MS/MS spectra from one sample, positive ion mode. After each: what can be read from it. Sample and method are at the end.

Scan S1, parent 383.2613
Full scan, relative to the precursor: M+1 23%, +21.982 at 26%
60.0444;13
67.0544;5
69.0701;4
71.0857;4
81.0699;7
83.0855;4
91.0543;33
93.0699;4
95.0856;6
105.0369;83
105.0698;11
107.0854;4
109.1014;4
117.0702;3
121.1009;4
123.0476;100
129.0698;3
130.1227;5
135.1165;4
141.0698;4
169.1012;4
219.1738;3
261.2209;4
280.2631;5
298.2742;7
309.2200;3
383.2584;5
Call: Level 4: C22H39O3S+. Observed at 294 s. CE 30.
Annotated peaks: m/z 383.2584 C22H39O3S+ precursor; m/z 261.2209 C18H29O+; m/z 123.0476 C4H11O2S+; m/z 121.1009 C9H13+; m/z 109.1014 C8H13+; m/z 107.0854 C8H11+; m/z 105.0698 C8H9+; m/z 105.0369 C4H9OS+; m/z 95.0856 C7H11+; m/z 91.0543 C7H7+; m/z 83.0855 C6H11+; m/z 81.0699 C6H9+; m/z 67.0544 C5H7+

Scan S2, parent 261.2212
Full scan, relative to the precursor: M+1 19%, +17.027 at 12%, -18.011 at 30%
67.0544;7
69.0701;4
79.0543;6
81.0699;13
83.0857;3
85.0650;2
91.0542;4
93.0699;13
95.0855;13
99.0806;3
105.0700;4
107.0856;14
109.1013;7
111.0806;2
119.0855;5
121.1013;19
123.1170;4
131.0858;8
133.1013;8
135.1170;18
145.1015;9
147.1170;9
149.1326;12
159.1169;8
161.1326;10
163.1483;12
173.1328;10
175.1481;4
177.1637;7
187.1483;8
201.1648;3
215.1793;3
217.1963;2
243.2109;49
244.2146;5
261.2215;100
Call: Ion formula C18H29O+; adduct and structure open. Class: Fatty Acyls. Observed at 293 s. CE 30.
Annotated peaks: m/z 261.2215 C18H29O+ precursor; m/z 243.2109 C18H27+ (loss of H2O); m/z 215.1793 C16H23+ (loss of C2H6O); m/z 201.1648 C15H21+ (loss of C3H8O); m/z 187.1483 C14H19+ (loss of C4H10O); m/z 177.1637 C13H21+ (loss of C5H8O); m/z 175.1481 C13H19+ (loss of C5H10O); m/z 173.1328 C13H17+ (loss of C5H12O); m/z 163.1483 C12H19+ (loss of C6H10O); m/z 161.1326 C12H17+; m/z 159.1169 C12H15+; m/z 149.1326 C11H17+; m/z 147.1170 C11H15+; m/z 145.1015 C11H13+; m/z 135.1170 C10H15+; m/z 133.1013 C10H13+; m/z 131.0858 C10H11+; m/z 123.1170 C9H15+; m/z 121.1013 C9H13+; m/z 119.0855 C9H11+; m/z 111.0806 C7H11O+; m/z 109.1013 C8H13+; m/z 107.0856 C8H11+; m/z 105.0700 C8H9+; m/z 99.0806 C6H11O+; m/z 95.0855 C7H11+; m/z 93.0699 C7H9+; m/z 91.0542 C7H7+; m/z 85.0650 C5H9O+; m/z 83.0857 C6H11+; m/z 81.0699 C6H9+; m/z 79.0543 C6H7+; m/z 69.0701 C5H9+; m/z 67.0544 C5H7+

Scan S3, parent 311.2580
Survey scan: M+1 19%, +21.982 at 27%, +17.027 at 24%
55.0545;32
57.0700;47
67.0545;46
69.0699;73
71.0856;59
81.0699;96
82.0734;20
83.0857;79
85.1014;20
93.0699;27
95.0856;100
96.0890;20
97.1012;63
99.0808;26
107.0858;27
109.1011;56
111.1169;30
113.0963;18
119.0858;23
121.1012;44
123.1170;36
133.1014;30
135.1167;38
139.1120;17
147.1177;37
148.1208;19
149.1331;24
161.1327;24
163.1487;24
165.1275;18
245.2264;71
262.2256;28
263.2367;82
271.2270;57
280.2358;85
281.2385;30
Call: Ion formula C19H35O3+; adduct and structure open. Observed at 294 s. CE 30.
Annotated peaks: m/z 271.2270 C16H31O3+ (loss of C3H4); m/z 263.2367 C18H31O+ (loss of CH4O2); m/z 245.2264 C18H29+ (loss of CH6O3); m/z 165.1275 C11H17O+; m/z 163.1487 C12H19+; m/z 161.1327 C12H17+; m/z 149.1331 C11H17+; m/z 147.1177 C11H15+; m/z 139.1120 C9H15O+; m/z 135.1167 C10H15+; m/z 133.1014 C10H13+; m/z 123.1170 C9H15+; m/z 121.1012 C9H13+; m/z 119.0858 C9H11+; m/z 113.0963 C7H13O+; m/z 111.1169 C8H15+; m/z 109.1011 C8H13+; m/z 107.0858 C8H11+; m/z 99.0808 C6H11O+; m/z 97.1012 C7H13+; m/z 95.0856 C7H11+; m/z 93.0699 C7H9+; m/z 85.1014 C6H13+; m/z 83.0857 C6H11+; m/z 81.0699 C6H9+; m/z 71.0856 C5H11+; m/z 69.0699 C5H9+; m/z 67.0545 C5H7+; m/z 57.0700 C4H9+; m/z 55.0545 C4H7+

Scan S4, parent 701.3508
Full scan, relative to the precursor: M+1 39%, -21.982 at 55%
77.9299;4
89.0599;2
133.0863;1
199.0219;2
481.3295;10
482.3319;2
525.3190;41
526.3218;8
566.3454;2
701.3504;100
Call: Ion C36H54NaO12+, likely [M+Na]+ of C36H54O12; structure open. Observed at 290 s. CE 30.
Annotated peaks: m/z 701.3504 C36H54NaO12+ precursor; m/z 525.3190 C30H46NaO6+; m/z 481.3295 C29H46NaO4+; m/z 199.0219 C6H8NaO6+

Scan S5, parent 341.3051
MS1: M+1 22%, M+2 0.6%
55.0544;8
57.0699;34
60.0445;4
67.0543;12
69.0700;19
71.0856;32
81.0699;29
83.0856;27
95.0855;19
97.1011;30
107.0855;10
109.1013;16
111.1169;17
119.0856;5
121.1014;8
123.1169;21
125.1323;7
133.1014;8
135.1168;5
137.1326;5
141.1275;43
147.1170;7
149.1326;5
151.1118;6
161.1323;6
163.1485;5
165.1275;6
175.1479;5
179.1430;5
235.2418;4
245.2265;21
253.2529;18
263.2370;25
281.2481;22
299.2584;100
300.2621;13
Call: Ion formula C21H41O3+; adduct and structure open. Observed at 290 s. CE 30.
Annotated peaks: m/z 299.2584 C18H35O3+ (loss of C3H6); m/z 281.2481 C18H33O2+ (loss of C3H8O); m/z 263.2370 C18H31O+ (loss of C3H10O2); m/z 253.2529 C17H33O+ (loss of C4H8O2); m/z 245.2265 C18H29+ (loss of C3H12O3); m/z 235.2418 C17H31+; m/z 179.1430 C12H19O+; m/z 175.1479 C13H19+; m/z 165.1275 C11H17O+; m/z 163.1485 C12H19+; m/z 161.1323 C12H17+; m/z 151.1118 C10H15O+; m/z 149.1326 C11H17+; m/z 147.1170 C11H15+; m/z 141.1275 C9H17O+; m/z 137.1326 C10H17+; m/z 135.1168 C10H15+; m/z 133.1014 C10H13+; m/z 125.1323 C9H17+; m/z 123.1169 C9H15+; m/z 121.1014 C9H13+; m/z 119.0856 C9H11+; m/z 111.1169 C8H15+; m/z 109.1013 C8H13+; m/z 107.0855 C8H11+; m/z 97.1011 C7H13+; m/z 95.0855 C7H11+; m/z 83.0856 C6H11+; m/z 81.0699 C6H9+; m/z 71.0856 C5H11+; m/z 69.0700 C5H9+; m/z 67.0543 C5H7+; m/z 57.0699 C4H9+; m/z 55.0544 C4H7+

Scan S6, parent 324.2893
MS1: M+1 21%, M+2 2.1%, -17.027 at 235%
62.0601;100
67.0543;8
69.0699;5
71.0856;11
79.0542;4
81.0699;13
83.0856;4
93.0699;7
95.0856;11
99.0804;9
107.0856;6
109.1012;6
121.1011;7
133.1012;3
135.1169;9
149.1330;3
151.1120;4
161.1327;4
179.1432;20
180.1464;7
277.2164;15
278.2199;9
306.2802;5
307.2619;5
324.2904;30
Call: [M+H]+ of NAE 18:2, C20H37NO2 (rule-based lipid annotation). Observed at 294 s. CE 30.
Annotated peaks: m/z 324.2904 C20H38NO2+ precursor; m/z 179.1432 C12H19O+; m/z 161.1327 C12H17+; m/z 151.1120 C10H15O+; m/z 135.1169 C10H15+; m/z 121.1011 C9H13+; m/z 109.1012 C8H13+; m/z 107.0856 C8H11+; m/z 99.0804 C6H11O+; m/z 95.0856 C7H11+; m/z 93.0699 C7H9+; m/z 81.0699 C6H9+; m/z 71.0856 C5H11+; m/z 69.0699 C5H9+; m/z 67.0543 C5H7+; m/z 62.0601 C2H8NO+

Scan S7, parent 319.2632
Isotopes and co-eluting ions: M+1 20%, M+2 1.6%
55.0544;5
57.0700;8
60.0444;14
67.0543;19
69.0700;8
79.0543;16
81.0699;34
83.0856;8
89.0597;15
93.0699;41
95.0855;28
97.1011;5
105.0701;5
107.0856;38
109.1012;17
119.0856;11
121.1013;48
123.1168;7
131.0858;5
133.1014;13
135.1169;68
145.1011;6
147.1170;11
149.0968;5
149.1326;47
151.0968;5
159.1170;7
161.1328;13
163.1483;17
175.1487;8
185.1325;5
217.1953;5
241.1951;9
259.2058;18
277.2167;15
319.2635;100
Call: Ion formula C21H35O2+; adduct and structure open. Observed at 293 s. CE 30.
Annotated peaks: m/z 319.2635 C21H35O2+ precursor; m/z 277.2167 C18H29O2+ (loss of C3H6); m/z 259.2058 C18H27O+ (loss of C3H8O); m/z 241.1951 C18H25+ (loss of C3H10O2); m/z 217.1953 C16H25+; m/z 175.1487 C13H19+; m/z 163.1483 C12H19+; m/z 161.1328 C12H17+; m/z 159.1170 C12H15+; m/z 149.1326 C11H17+; m/z 149.0968 C10H13O+; m/z 147.1170 C11H15+; m/z 145.1011 C11H13+; m/z 135.1169 C10H15+; m/z 133.1014 C10H13+; m/z 131.0858 C10H11+; m/z 123.1168 C9H15+; m/z 121.1013 C9H13+; m/z 119.0856 C9H11+; m/z 109.1012 C8H13+; m/z 107.0856 C8H11+; m/z 105.0701 C8H9+; m/z 97.1011 C7H13+; m/z 95.0855 C7H11+; m/z 93.0699 C7H9+; m/z 83.0856 C6H11+; m/z 81.0699 C6H9+; m/z 79.0543 C6H7+; m/z 69.0700 C5H9+; m/z 67.0543 C5H7+; m/z 57.0700 C4H9+; m/z 55.0544 C4H7+

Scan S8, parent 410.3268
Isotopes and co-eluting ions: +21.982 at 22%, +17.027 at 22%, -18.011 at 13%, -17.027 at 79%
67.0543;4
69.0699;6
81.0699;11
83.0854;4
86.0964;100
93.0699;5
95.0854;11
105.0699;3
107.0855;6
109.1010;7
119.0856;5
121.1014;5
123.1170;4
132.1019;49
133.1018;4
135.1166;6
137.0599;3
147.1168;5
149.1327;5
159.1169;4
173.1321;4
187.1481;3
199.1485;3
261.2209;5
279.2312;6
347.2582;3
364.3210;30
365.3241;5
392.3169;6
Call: Not annotated. Observed at 291 s. CE 30.

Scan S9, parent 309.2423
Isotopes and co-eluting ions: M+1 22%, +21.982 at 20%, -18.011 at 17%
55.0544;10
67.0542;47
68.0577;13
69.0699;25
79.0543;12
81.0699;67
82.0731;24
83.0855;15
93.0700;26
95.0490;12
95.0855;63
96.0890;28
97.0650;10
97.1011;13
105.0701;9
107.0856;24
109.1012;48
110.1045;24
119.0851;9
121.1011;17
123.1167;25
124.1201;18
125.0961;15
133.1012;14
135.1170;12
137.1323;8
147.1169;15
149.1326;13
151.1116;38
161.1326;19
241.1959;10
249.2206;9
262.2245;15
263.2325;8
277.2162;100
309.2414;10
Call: Ion formula C19H33O3+; adduct and structure open. Observed at 292 s. CE 30.
Annotated peaks: m/z 309.2414 C19H33O3+ precursor; m/z 277.2162 C18H29O2+ (loss of CH4O); m/z 249.2206 C17H29O+ (loss of C2H4O2); m/z 241.1959 C18H25+ (loss of CH8O3); m/z 161.1326 C12H17+; m/z 151.1116 C10H15O+; m/z 149.1326 C11H17+; m/z 147.1169 C11H15+; m/z 137.1323 C10H17+; m/z 135.1170 C10H15+; m/z 133.1012 C10H13+; m/z 125.0961 C8H13O+; m/z 123.1167 C9H15+; m/z 121.1011 C9H13+; m/z 119.0851 C9H11+; m/z 109.1012 C8H13+; m/z 107.0856 C8H11+; m/z 105.0701 C8H9+; m/z 97.1011 C7H13+; m/z 97.0650 C6H9O+; m/z 95.0855 C7H11+; m/z 95.0490 C6H7O+; m/z 93.0700 C7H9+; m/z 83.0855 C6H11+; m/z 81.0699 C6H9+; m/z 79.0543 C6H7+; m/z 69.0699 C5H9+; m/z 67.0542 C5H7+; m/z 55.0544 C4H7+

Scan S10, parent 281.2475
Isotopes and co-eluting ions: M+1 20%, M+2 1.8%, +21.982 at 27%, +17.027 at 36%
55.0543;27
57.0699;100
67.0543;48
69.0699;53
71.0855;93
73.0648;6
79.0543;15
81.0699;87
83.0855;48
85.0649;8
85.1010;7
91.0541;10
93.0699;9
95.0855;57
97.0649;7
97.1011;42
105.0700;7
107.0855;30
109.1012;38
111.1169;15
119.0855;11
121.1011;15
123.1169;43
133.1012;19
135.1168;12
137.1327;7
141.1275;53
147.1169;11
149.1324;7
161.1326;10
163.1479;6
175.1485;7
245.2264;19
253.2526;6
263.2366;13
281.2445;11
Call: Ion formula C18H33O2+; adduct and structure open. Observed at 291 s. CE 30.
Annotated peaks: m/z 281.2445 C18H33O2+ precursor; m/z 263.2366 C18H31O+ (loss of H2O); m/z 253.2526 C17H33O+ (loss of CO); m/z 245.2264 C18H29+ (loss of 2 H2O); m/z 163.1479 C12H19+; m/z 149.1324 C11H17+; m/z 147.1169 C11H15+; m/z 141.1275 C9H17O+; m/z 137.1327 C10H17+; m/z 135.1168 C10H15+; m/z 133.1012 C10H13+; m/z 123.1169 C9H15+; m/z 121.1011 C9H13+; m/z 119.0855 C9H11+; m/z 111.1169 C8H15+; m/z 109.1012 C8H13+; m/z 107.0855 C8H11+; m/z 105.0700 C8H9+; m/z 97.1011 C7H13+; m/z 97.0649 C6H9O+; m/z 95.0855 C7H11+; m/z 93.0699 C7H9+; m/z 91.0541 C7H7+; m/z 85.1010 C6H13+; m/z 85.0649 C5H9O+; m/z 83.0855 C6H11+; m/z 81.0699 C6H9+; m/z 79.0543 C6H7+; m/z 73.0648 C4H9O+; m/z 71.0855 C5H11+; m/z 69.0699 C5H9+; m/z 67.0543 C5H7+; m/z 57.0699 C4H9+; m/z 55.0543 C4H7+

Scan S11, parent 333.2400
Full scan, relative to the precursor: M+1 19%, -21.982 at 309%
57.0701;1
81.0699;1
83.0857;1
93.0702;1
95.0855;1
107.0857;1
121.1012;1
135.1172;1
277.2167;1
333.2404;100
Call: Ion formula C19H34NaO3+; adduct and structure open. Another ion of the same compound would help confirm this. Observed at 292 s. CE 30.
Annotated peaks: m/z 333.2404 C19H34NaO3+ precursor; m/z 277.2167 C18H29O2+ (loss of CH5NaO); m/z 135.1172 C10H15+; m/z 121.1012 C9H13+; m/z 107.0857 C8H11+; m/z 95.0855 C7H11+; m/z 93.0702 C7H9+; m/z 83.0857 C6H11+; m/z 81.0699 C6H9+; m/z 57.0701 C4H9+

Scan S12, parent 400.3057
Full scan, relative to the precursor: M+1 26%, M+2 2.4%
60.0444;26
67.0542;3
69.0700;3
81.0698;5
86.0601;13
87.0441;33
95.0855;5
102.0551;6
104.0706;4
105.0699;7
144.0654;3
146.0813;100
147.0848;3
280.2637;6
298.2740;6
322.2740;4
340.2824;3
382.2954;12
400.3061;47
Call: Best ion formula, uncertain: C22H42NO5+. Observed at 293 s. CE 30.
Annotated peaks: m/z 400.3061 C22H42NO5+ precursor; m/z 382.2954 C22H40NO4+ (loss of H2O); m/z 298.2740 C18H36NO2+; m/z 280.2637 C18H34NO+; m/z 146.0813 C6H12NO3+; m/z 105.0699 C8H9+; m/z 102.0551 C4H8NO2+; m/z 95.0855 C7H11+; m/z 87.0441 C4H7O2+; m/z 86.0601 C4H8NO+; m/z 81.0698 C6H9+; m/z 60.0444 C2H6NO+

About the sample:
Source: Medicago sativa (alfalfa silage)
Mass spectrometer: Thermo Orbitrap Exploris 120
This injection: method: positive mode; treatment: no inoculation (water spray control); material: alfalfa silage; factor: No inoculation; chromatography: Reversed phase; Phenomenex Kinetex HILIC (50 x 2.1 mm, 2.6 μm); sample source: CK Silage
Title: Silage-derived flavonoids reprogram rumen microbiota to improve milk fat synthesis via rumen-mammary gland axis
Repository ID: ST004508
